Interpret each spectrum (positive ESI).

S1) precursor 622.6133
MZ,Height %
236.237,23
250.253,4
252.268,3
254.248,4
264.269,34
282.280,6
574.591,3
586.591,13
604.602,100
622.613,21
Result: ceramide; Cer 40:1;O2; C40H79NO3; [M+H]+. tR 8.6 min.
Annotated peaks: 236.237 = C16H30N+ | 264.269 = C18H34N+ | 282.280 = C18H36NO+ | 586.591 = C40H76NO+ (loss of 2 H2O) | 604.602 = C40H78NO2+ (loss of H2O) | 622.613 = C40H80NO3+ precursor

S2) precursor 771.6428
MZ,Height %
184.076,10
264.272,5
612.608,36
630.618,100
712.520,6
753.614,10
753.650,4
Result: Ion formula C44H88N2O6P+; adduct and structure open. Class: Organic phosphoric acids and derivatives. Estimated probability 0.97. tR 7.9 min.
Annotated peaks: 184.076 = C12H10NO+ | 612.608 = C42H78NO+ | 630.618 = C42H80NO2+

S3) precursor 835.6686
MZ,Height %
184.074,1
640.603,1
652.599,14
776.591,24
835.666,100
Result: Lipid SM 42:2;O2 (C47H93N2O6P, [M+Na]+); chains and positions are not fixed. Estimated probability 0.95. tR 8.2 min.
Annotated peaks: 776.591 = C44H84NNaO6P+ (loss of C3H9N) | 835.666 = C47H93N2NaO6P+ precursor

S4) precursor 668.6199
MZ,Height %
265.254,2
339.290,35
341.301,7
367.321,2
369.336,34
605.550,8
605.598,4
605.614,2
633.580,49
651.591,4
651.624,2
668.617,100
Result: Level 3: DG 18:1_20:0 | C41H78O5 | [M+NH4]+. Chain lengths come from the fragments; sn-positions and double-bond positions are open. tR 8.6 min.
Annotated peaks: 265.254 = C18H33O+ | 339.290 = C21H39O3+ | 367.321 = C23H43O3+ | 369.336 = C23H45O3+ | 605.550 = C39H73O4+ (loss of C2H9NO) | 633.580 = C41H77O4+ (loss of H2O + NH3) | 651.591 = C41H79O5+ (loss of NH3) | 668.617 = C41H82NO5+ precursor

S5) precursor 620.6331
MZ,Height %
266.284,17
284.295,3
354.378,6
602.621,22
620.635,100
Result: Ion formula C41H82NO2+; adduct and structure open. Class: Sphingolipids. Estimated probability 1.00. tR 8.9 min.
Annotated peaks: 266.284 = C18H36N+ | 284.295 = C18H38NO+ | 602.621 = C41H80NO+ (loss of H2O) | 620.635 = C41H82NO2+ precursor

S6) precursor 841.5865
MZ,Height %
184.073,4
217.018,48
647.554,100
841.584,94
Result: Unassigned. tR 9.1 min.

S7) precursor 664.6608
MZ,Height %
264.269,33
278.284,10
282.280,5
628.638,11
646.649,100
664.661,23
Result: Fragments are those of a ceramide. Mass fits Cer 18:1;O2/25:0, C43H85NO3, as [M+H]+. tR 9.1 min.
Annotated peaks: 264.269 = C18H34N+ | 278.284 = C19H36N+ | 282.280 = C18H36NO+ | 628.638 = C43H82NO+ (loss of 2 H2O) | 646.649 = C43H84NO2+ (loss of H2O) | 664.661 = C43H86NO3+ precursor

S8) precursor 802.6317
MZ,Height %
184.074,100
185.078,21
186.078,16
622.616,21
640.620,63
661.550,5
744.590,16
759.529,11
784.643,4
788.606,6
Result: Fragments are those of a phosphatidylcholine. Mass fits PC 37:1, C45H88NO8P, as [M+H]+. Only the total of carbons and double bonds is known. tR 7.7 min.
Annotated peaks: 184.074 = C5H15NO4P+ | 622.616 = C40H80NO3+ | 744.590 = C42H83NO7P+ (loss of C3H6O)

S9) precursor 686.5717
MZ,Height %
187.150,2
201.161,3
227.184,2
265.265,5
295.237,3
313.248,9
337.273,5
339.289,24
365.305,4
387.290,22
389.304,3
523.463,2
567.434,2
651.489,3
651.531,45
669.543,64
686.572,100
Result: Level 3: DG 18:1_22:5 | C43H72O5 | [M+NH4]+. tR 7.8 min.
Annotated peaks: 337.273 = C21H37O3+ | 339.289 = C21H39O3+ | 365.305 = C23H41O3+ | 387.290 = C25H39O3+ | 389.304 = C25H41O3+ | 651.531 = C43H71O4+ (loss of H2O + NH3) | 669.543 = C43H73O5+ (loss of NH3) | 686.572 = C43H76NO5+ precursor

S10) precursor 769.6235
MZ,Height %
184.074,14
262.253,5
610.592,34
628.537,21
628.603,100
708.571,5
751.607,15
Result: Ion formula C44H86N2O6P+; adduct and structure open. Class: Organic phosphoric acids and derivatives. Estimated probability 0.97. tR 7.5 min.
Annotated peaks: 184.074 = C5H15NO4P+ | 262.253 = C18H32N+ | 610.592 = C42H76NO+ | 628.603 = C42H78NO2+ | 708.571 = C42H79NO5P+ (loss of C2H7NO) | 751.607 = C44H84N2O5P+ (loss of H2O)

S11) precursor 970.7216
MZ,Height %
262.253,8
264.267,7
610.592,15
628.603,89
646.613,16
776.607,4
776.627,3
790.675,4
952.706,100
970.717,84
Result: Ion C54H100NO13+, likely [M+H]+ of C54H99NO13; structure open. Class: Sphingolipids. Estimated probability 0.99. tR 7.4 min.
Annotated peaks: 262.253 = C18H32N+ | 264.267 = C18H34N+ | 610.592 = C42H76NO+ | 628.603 = C42H78NO2+ | 646.613 = C42H80NO3+ | 952.706 = C54H98NO12+ (loss of H2O) | 970.717 = C54H100NO13+ precursor

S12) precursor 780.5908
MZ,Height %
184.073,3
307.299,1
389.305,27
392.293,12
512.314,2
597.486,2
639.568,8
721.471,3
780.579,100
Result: Ion formula C45H83NO7P+; adduct and structure open. Class: Glycerophospholipids. Estimated probability 1.00. tR 7.8 min.
Annotated peaks: 184.073 = C5H15NO4P+ | 307.299 = C21H39O+ | 389.305 = C25H41O3+ | 512.314 = C27H47NO6P+ | 639.568 = C43H75O3+

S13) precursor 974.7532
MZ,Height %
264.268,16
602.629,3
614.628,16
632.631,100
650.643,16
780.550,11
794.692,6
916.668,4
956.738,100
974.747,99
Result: Ion C54H104NO13+, likely [M+H]+ of C54H103NO13; structure open. Class: Sphingolipids. Estimated probability 1.00. tR 8.2 min.
Annotated peaks: 264.268 = C18H34N+ | 614.628 = C42H80NO+ | 632.631 = C42H82NO2+ | 650.643 = C42H84NO3+ | 780.550 = C40H78NO13+ | 794.692 = C48H92NO7+ | 956.738 = C54H102NO12+ (loss of H2O) | 974.747 = C54H104NO13+ precursor

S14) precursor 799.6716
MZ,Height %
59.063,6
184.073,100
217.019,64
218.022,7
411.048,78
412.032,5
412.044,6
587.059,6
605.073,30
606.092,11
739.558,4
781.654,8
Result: SM 41:2;O2, C46H91N2O6P, [M+H]+; sphingomyelin by its class-specific fragments. Only the total of carbons and double bonds is known. tR 8.8 min.
Annotated peaks: 184.073 = C5H15NO4P+ | 781.654 = C46H90N2O5P+ (loss of H2O)

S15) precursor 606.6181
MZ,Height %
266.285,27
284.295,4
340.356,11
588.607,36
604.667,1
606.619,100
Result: Ion formula C40H80NO2+; adduct and structure open. Class: Sphingolipids. Estimated probability 1.00. tR 8.7 min.
Annotated peaks: 266.285 = C18H36N+ | 284.295 = C18H38NO+ | 340.356 = C22H46NO+ | 588.607 = C40H78NO+ (loss of H2O) | 606.619 = C40H80NO2+ precursor

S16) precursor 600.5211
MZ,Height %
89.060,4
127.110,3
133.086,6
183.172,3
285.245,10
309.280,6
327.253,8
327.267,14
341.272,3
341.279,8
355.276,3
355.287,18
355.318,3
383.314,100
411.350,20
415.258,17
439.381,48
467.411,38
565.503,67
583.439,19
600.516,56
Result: Ion formula C35H70NO6+; adduct and structure open. Class: Glycerolipids. Estimated probability 1.00. tR 7.9 min.
Annotated peaks: 285.245 = C20H31N+• | 309.280 = C20H37O2+ | 327.253 = C19H35O4+ | 327.267 = C23H35O+ | 355.287 = C21H39O4+ | 383.314 = C23H43O4+ | 411.350 = C25H47O4+ | 439.381 = C27H51O4+ | 467.411 = C29H55O4+ | 600.516 = C35H70NO6+ precursor

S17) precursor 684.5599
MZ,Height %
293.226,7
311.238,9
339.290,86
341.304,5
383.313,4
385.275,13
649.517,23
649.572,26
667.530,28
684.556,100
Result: diacylglycerol; DG 18:1_22:6; C43H70O5; [M+NH4]+. Chain lengths come from the fragments; sn-positions and double-bond positions are open. tR 7.6 min.
Annotated peaks: 293.226 = C22H29+ | 311.238 = C22H31O+ | 339.290 = C21H39O3+ | 341.304 = C21H41O3+ | 385.275 = C25H37O3+ | 649.517 = C43H69O4+ (loss of H2O + NH3) | 667.530 = C43H71O5+ (loss of NH3) | 684.556 = C43H74NO5+ precursor

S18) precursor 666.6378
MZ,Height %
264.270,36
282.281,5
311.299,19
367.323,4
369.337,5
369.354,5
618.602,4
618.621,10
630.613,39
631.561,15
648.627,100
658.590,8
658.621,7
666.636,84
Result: Lipid Cer 42:1;O3 (C42H83NO4, [M+H]+); chains and positions are not fixed. Estimated probability 0.96. tR 8.8 min.
Annotated peaks: 264.270 = C18H34N+ | 282.281 = C18H36NO+ | 369.337 = C23H45O3+ | 618.621 = C41H80NO2+ (loss of CH4O2) | 648.627 = C42H82NO3+ (loss of H2O) | 666.636 = C42H84NO4+ precursor

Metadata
Organism: Homo sapiens
Material: fasted plasma
Clinical group: healthy control
Method: positive mode QTOF
Study: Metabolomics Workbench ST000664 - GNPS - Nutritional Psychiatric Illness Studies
Keywords: Metabolomics Workbench, ST000664, MS analysis
